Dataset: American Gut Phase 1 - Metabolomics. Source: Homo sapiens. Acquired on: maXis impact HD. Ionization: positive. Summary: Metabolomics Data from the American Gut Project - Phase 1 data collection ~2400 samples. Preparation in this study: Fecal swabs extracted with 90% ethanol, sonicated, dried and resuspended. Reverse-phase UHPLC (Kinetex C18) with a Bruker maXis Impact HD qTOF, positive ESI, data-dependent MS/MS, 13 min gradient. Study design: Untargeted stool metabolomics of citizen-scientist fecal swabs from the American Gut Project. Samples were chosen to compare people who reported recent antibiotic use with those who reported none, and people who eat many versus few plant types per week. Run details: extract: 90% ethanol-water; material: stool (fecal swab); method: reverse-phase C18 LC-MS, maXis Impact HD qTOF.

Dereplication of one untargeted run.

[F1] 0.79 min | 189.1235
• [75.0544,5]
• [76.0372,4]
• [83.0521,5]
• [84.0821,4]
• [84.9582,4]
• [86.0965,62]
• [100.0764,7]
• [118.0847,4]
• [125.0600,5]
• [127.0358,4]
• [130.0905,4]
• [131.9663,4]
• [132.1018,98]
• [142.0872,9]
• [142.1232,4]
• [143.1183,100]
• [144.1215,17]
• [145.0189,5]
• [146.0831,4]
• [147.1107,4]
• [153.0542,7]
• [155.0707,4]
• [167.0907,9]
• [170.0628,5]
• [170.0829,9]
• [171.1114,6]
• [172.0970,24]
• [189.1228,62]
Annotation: Ion C8H17N2O3+, likely [M+H]+ of C8H16N2O3; structure open. (p = 0.95).
Ranked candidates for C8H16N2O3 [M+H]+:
Gly-Ile, CCC(C)C(NC(=O)CN)C(=O)O: 0.17
other: 0.83
Fragment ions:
75.0544 C2H7N2O+ (C6H10O2 lost)
86.0965 C5H12N+ (C3H5NO3 lost)
100.0764 C5H10NO+ (C3H7NO2 lost)
125.0600 C7H9O2+ (CH8N2O lost)
132.1018 C6H14NO2+ (C2H3NO lost)
142.0872 C7H12NO2+ (CH5NO lost)
143.1183 C7H15N2O+ (CH2O2 lost)
172.0970 C8H14NO3+ (NH3 lost)
189.1228 precursor

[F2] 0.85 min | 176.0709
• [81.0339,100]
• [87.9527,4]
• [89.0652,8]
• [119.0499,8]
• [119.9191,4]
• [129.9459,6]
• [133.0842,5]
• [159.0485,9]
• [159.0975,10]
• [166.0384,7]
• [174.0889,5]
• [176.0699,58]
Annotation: Composition C10H10NO2+; not identified further. (p = 0.94).
Fragment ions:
81.0339 C5H5O+ (C5H5NO lost)
119.0499 C8H7O+ (C2H3NO lost)
176.0699 precursor

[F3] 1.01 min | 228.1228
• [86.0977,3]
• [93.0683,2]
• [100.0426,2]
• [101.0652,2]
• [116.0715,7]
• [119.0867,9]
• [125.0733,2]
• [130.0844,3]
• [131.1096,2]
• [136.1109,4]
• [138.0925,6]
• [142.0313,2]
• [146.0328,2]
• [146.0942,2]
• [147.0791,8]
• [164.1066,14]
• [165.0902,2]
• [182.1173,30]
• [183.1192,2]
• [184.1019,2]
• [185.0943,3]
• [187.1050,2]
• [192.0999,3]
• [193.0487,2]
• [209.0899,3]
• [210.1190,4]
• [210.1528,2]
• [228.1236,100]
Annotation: Composition C11H18NO4+; not identified further. (p = 0.94).
Fragment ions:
116.0715 C5H10NO2+ (C6H8O2 lost)
119.0867 C9H11+ (C2H7NO4 lost)
138.0925 C8H12NO+ (C3H6O3 lost)
164.1066 C10H14NO+ (CH2O2 + H2O lost)
165.0902 C10H13O2+ (CH5NO2 lost)
182.1173 C10H16NO2+ (CH2O2 lost)
228.1236 precursor

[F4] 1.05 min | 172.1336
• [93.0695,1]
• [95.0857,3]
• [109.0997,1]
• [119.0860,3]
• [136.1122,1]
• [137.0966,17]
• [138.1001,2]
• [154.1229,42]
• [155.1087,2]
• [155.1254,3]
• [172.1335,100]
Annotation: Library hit: gabapentin; C9H17NO2; [M+H]+; NCC1(CC(=O)O)CCCCC1. Stereochemistry is not determined.
Fragment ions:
119.0860 C9H11+ (2 H2O + NH3 lost)
136.1122 C9H14N+ (2 H2O lost)
137.0966 C9H13O+ (H2O + NH3 lost)
154.1229 C9H16NO+ (H2O lost)
172.1335 precursor

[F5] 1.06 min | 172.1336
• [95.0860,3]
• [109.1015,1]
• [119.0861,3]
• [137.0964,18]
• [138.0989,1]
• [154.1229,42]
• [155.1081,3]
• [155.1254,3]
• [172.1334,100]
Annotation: Neutral formula C9H17NO2 ([M+H]+); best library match gabapentin, SMILES NCC1(CC(=O)O)CCCCC1.
Fragment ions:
119.0861 C9H11+ (2 H2O + NH3 lost)
137.0964 C9H13O+ (H2O + NH3 lost)
154.1229 C9H16NO+ (H2O lost)
172.1334 precursor

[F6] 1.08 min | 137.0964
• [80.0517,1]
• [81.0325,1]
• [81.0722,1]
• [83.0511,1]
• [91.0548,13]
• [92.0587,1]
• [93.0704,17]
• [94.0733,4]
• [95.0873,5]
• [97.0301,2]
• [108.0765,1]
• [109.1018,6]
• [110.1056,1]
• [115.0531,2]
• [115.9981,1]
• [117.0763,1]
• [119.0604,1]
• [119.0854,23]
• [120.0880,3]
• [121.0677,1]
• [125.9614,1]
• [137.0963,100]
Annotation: Composition C9H13O+; not identified further. Possibly formed in the source. (p = 0.97).
Fragment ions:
91.0548 C7H7+ (C2H6O lost)
93.0704 C7H9+ (C2H4O lost)
109.1018 C8H13+ (CO lost)
119.0854 C9H11+ (H2O lost)
137.0963 precursor

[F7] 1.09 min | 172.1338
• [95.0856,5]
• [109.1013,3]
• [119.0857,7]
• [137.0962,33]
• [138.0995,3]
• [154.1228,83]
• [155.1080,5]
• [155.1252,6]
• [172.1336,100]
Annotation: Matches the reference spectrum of gabapentin. Formula C9H17NO2, ion [M+H]+, structure NCC1(CC(=O)O)CCCCC1.
Fragment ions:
95.0856 C7H11+ (C2H7NO2 lost)
109.1013 C8H13+ (CH5NO2 lost)
119.0857 C9H11+ (2 H2O + NH3 lost)
137.0962 C9H13O+ (H2O + NH3 lost)
154.1228 C9H16NO+ (H2O lost)
172.1336 precursor

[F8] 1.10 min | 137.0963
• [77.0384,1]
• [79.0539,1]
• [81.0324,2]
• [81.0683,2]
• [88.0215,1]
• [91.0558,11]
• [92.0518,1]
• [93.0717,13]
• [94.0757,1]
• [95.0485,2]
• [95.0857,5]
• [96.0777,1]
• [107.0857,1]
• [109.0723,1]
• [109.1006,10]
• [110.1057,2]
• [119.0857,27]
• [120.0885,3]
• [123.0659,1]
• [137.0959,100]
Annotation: Composition C9H13O+; not identified further. Possibly formed in the source. (p = 0.98).
Fragment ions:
95.0485 C6H7O+ (C3H6 lost)
95.0857 C7H11+ (C2H2O lost)
109.1006 C8H13+ (CO lost)
119.0857 C9H11+ (H2O lost)
137.0959 precursor

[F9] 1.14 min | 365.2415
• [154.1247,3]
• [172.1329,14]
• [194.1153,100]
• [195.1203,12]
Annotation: Composition C18H34N2NaO4+; not identified further. (p = 0.98).
Fragment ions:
172.1329 C9H18NO2+ (C9H16NNaO2 lost)
194.1153 C9H17NNaO2+ (C9H17NO2 lost)

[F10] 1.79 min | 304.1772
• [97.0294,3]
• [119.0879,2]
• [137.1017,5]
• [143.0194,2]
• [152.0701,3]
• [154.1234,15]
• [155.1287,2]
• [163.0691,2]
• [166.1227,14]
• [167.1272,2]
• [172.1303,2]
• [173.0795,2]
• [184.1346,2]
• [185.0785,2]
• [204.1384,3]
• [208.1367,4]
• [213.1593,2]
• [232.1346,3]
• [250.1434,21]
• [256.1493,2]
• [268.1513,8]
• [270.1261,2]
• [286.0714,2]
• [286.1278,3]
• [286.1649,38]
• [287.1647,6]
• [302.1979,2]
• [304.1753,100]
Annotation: Ion C14H26NO6+, likely [M+H]+ of C14H25NO6; structure open. (p = 0.95).
Ranked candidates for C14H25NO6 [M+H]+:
O=C(O)CC1(CNCC2(O)OCC(O)C2O)CCCCC1 (in silico): 0.14
CC(C)CC1CC(=O)N(CC2(O)OCC(O)C(O)C2O)C1: 0.03
other: 0.83
Fragment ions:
97.0294 C5H5O2+
152.0701 C8H10NO2+ (C6H16O4 lost)
154.1234 C9H16NO+ (C5H10O5 lost)
166.1227 C10H16NO+ (C4H10O5 lost)
204.1384 C13H18NO+ (CH8O5 lost)
250.1434 C14H20NO3+ (3 H2O lost)
286.1649 C14H24NO5+ (H2O lost)
304.1753 precursor

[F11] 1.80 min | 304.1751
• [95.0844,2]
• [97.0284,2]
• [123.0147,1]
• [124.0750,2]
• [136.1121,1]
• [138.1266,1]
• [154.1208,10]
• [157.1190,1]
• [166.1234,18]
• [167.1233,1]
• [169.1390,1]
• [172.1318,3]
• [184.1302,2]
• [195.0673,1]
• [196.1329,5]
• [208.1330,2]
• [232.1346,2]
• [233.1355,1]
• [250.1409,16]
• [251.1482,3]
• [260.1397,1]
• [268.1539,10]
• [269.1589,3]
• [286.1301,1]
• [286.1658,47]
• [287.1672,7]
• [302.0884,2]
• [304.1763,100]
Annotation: Ion C14H26NO6+, likely [M+H]+ of C14H25NO6; structure open. (p = 0.97).
Ranked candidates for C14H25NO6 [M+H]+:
O=C(O)CC1(CNCC2(O)OCC(O)C2O)CCCCC1 (in silico): 0.14
CC(C)CC1CC(=O)N(CC2(O)OCC(O)C(O)C2O)C1: 0.03
other: 0.83
Fragment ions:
97.0284 C5H5O2+
166.1234 C10H16NO+ (C4H10O5 lost)
196.1329 C11H18NO2+ (C3H8O4 lost)
208.1330 C12H18NO2+ (C2H8O4 lost)
268.1539 C14H22NO4+ (2 H2O lost)
286.1658 C14H24NO5+ (H2O lost)
304.1763 precursor

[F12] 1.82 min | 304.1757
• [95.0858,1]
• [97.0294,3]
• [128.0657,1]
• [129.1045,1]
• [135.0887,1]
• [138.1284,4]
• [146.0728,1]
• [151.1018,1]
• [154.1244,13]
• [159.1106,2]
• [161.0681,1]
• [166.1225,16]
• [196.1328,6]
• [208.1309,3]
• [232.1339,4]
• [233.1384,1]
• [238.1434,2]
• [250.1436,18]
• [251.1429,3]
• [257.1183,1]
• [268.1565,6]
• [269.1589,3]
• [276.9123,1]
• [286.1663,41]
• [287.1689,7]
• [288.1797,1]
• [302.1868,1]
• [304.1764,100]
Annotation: Ion C14H26NO6+, likely [M+H]+ of C14H25NO6; structure open. (p = 0.98).
Ranked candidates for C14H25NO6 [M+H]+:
O=C(O)CC1(CNCC2(O)OCC(O)C2O)CCCCC1 (in silico): 0.14
CC(C)CC1CC(=O)N(CC2(O)OCC(O)C(O)C2O)C1: 0.03
other: 0.83
Fragment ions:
97.0294 C5H5O2+
138.1284 C9H16N+ (C5H10O6 lost)
166.1225 C10H16NO+ (C4H10O5 lost)
196.1328 C11H18NO2+ (C3H8O4 lost)
232.1339 C14H18NO2+ (H8O4 lost)
238.1434 C13H20NO3+ (CH6O3 lost)
250.1436 C14H20NO3+ (3 H2O lost)
286.1663 C14H24NO5+ (H2O lost)
304.1764 precursor

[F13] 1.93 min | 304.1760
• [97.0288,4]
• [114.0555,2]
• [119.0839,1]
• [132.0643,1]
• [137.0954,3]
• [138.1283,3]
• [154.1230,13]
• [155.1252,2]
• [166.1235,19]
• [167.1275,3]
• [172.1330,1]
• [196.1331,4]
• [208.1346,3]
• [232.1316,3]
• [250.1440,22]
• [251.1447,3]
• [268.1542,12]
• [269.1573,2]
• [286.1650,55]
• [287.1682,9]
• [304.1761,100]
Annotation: Composition C14H26NO6+; not identified further. (p = 1.00).
Fragment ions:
97.0288 C5H5O2+
137.0954 C9H13O+ (C5H13NO5 lost)
138.1283 C9H16N+ (C5H10O6 lost)
154.1230 C9H16NO+ (C5H10O5 lost)
166.1235 C10H16NO+ (C4H10O5 lost)
196.1331 C11H18NO2+ (C3H8O4 lost)
250.1440 C14H20NO3+ (3 H2O lost)
268.1542 C14H22NO4+ (2 H2O lost)
286.1650 C14H24NO5+ (H2O lost)
304.1761 precursor

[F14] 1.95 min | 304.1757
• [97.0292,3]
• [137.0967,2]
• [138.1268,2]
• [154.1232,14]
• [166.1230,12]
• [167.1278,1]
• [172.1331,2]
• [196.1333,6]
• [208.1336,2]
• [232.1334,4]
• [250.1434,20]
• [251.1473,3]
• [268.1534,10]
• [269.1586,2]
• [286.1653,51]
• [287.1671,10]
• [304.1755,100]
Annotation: Composition C14H26NO6+; not identified further. (p = 1.00).
Fragment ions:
97.0292 C5H5O2+
154.1232 C9H16NO+ (C5H10O5 lost)
166.1230 C10H16NO+ (C4H10O5 lost)
172.1331 C9H18NO2+ (C5H8O4 lost)
196.1333 C11H18NO2+ (C3H8O4 lost)
232.1334 C14H18NO2+ (H8O4 lost)
250.1434 C14H20NO3+ (3 H2O lost)
286.1653 C14H24NO5+ (H2O lost)
304.1755 precursor

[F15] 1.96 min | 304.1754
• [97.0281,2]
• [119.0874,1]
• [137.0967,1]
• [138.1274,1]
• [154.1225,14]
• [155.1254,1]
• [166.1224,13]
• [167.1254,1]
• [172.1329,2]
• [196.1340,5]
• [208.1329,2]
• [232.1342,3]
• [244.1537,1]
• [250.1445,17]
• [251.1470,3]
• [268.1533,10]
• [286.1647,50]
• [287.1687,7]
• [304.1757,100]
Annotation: Ion C14H26NO6+, likely [M+H]+ of C14H25NO6; structure open. (p = 1.00).
Ranked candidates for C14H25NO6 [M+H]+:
O=C(O)CC1(CNCC2(O)OCC(O)C2O)CCCCC1 (in silico): 0.14
CC(C)CC1CC(=O)N(CC2(O)OCC(O)C(O)C2O)C1: 0.03
other: 0.83
Fragment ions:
154.1225 C9H16NO+ (C5H10O5 lost)
166.1224 C10H16NO+ (C4H10O5 lost)
196.1340 C11H18NO2+ (C3H8O4 lost)
208.1329 C12H18NO2+ (C2H8O4 lost)
232.1342 C14H18NO2+ (H8O4 lost)
250.1445 C14H20NO3+ (3 H2O lost)
286.1647 C14H24NO5+ (H2O lost)
304.1757 precursor

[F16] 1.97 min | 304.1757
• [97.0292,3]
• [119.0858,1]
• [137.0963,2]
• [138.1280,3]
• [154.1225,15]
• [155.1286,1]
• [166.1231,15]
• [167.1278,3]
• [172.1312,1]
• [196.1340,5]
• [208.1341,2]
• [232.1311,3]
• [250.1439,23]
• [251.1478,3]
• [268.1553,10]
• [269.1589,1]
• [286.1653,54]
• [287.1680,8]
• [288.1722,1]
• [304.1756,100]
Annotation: Ion C14H26NO6+, likely [M+H]+ of C14H25NO6; structure open. (p = 1.00).
Ranked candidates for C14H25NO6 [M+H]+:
O=C(O)CC1(CNCC2(O)OCC(O)C2O)CCCCC1 (in silico): 0.14
CC(C)CC1CC(=O)N(CC2(O)OCC(O)C(O)C2O)C1: 0.03
other: 0.83
Fragment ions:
97.0292 C5H5O2+
138.1280 C9H16N+ (C5H10O6 lost)
154.1225 C9H16NO+ (C5H10O5 lost)
166.1231 C10H16NO+ (C4H10O5 lost)
196.1340 C11H18NO2+ (C3H8O4 lost)
208.1341 C12H18NO2+ (C2H8O4 lost)
250.1439 C14H20NO3+ (3 H2O lost)
268.1553 C14H22NO4+ (2 H2O lost)
286.1653 C14H24NO5+ (H2O lost)
304.1756 precursor

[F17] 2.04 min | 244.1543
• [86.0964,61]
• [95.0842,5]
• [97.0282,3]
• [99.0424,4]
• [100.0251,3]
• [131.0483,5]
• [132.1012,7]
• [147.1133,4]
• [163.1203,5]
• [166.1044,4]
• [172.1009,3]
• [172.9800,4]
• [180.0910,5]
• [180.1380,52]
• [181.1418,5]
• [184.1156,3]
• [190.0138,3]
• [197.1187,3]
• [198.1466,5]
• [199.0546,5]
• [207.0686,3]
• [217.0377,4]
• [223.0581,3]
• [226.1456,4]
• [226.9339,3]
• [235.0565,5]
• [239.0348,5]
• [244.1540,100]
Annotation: Composition C12H22NO4+; not identified further. Likely class: Carboxylic acids and derivatives. (p = 1.00).
Fragment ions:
86.0964 C5H12N+ (C7H10O4 lost)
97.0282 C5H5O2+ (C7H17NO2 lost)
132.1012 C6H14NO2+ (C6H8O2 lost)
180.1380 C11H18NO+ (CH2O2 + H2O lost)
244.1540 precursor

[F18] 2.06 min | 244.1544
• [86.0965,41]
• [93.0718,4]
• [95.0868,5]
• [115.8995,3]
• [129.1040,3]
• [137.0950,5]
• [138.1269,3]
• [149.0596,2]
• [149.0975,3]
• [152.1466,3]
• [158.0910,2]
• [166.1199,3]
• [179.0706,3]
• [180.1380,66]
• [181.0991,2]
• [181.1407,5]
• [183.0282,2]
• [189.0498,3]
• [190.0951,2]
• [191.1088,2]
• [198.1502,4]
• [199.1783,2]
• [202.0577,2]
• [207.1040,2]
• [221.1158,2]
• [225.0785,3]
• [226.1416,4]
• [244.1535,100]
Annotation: Composition C12H22NO4+; not identified further. (p = 0.98).
Fragment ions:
86.0965 C5H12N+ (C7H10O4 lost)
180.1380 C11H18NO+ (CH2O2 + H2O lost)
244.1535 precursor

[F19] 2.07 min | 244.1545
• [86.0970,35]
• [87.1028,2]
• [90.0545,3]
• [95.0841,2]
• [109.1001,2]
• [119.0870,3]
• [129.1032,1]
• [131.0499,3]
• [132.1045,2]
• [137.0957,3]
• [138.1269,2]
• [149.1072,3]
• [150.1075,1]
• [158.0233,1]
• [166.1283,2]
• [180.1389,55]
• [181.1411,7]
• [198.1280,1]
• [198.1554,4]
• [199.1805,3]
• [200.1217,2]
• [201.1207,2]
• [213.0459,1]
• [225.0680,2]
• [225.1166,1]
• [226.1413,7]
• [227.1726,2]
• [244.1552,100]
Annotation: Composition C12H22NO4+; not identified further. (p = 0.98).
Fragment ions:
86.0970 C5H12N+ (C7H10O4 lost)
90.0545 C3H8NO2+ (C9H14O2 lost)
131.0499 C9H7O+ (C3H15NO3 lost)
137.0957 C9H13O+ (C3H9NO3 lost)
180.1389 C11H18NO+ (CH2O2 + H2O lost)
244.1552 precursor

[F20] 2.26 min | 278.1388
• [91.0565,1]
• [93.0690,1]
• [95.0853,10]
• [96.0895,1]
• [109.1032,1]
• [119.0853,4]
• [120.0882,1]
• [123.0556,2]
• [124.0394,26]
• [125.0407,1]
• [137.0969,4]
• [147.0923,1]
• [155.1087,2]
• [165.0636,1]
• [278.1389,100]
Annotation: Composition C15H20NO4+; not identified further. (p = 0.95).
Fragment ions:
95.0853 C7H11+ (C8H9NO4 lost)
119.0853 C9H11+ (C6H9NO4 lost)
124.0394 C6H6NO2+ (C9H14O2 lost)
137.0969 C9H13O+ (C6H7NO3 lost)
278.1389 precursor
